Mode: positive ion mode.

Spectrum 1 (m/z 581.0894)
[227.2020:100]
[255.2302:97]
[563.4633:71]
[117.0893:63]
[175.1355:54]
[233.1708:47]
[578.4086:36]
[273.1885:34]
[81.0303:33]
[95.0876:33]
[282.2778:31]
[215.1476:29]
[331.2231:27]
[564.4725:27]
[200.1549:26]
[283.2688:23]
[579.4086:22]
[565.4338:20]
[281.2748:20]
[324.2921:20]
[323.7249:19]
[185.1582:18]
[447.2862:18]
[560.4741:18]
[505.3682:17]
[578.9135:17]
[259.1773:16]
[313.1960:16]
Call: Unknown. RT = 548 s

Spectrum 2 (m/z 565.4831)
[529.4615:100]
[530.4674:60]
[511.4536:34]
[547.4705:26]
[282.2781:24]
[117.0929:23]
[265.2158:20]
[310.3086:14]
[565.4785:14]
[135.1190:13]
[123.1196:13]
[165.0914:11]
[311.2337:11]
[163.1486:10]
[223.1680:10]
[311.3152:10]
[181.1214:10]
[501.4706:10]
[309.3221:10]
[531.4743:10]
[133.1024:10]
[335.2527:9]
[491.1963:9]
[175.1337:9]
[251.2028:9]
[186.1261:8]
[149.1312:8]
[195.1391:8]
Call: The ion is C35H65O5+. Estimated probability 0.94. RT = 537 s.
Peak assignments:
149.1312 C11H17+
163.1486 C12H19+
165.0914 C10H13O2+
181.1214 C11H17O2+
223.1680 C14H23O2+
265.2158 C17H29O2+
529.4615 C35H61O3+ (2 H2O lost)
530.4674 C35H62O3+•
547.4705 C35H63O4+ (H2O lost)
565.4785 C35H65O5+ precursor

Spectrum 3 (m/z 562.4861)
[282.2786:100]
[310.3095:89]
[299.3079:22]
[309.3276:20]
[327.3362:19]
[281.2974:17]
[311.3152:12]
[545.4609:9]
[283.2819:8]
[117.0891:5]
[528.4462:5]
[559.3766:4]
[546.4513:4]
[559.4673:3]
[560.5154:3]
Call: Unassigned. RT = 546 s

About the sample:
Sample origin: Homo sapiens
Mass spectrometer: maXis impact HD
Sample: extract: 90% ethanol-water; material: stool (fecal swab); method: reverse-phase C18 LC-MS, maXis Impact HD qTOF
Dataset: American Gut Phase 1 - Metabolomics
Accession: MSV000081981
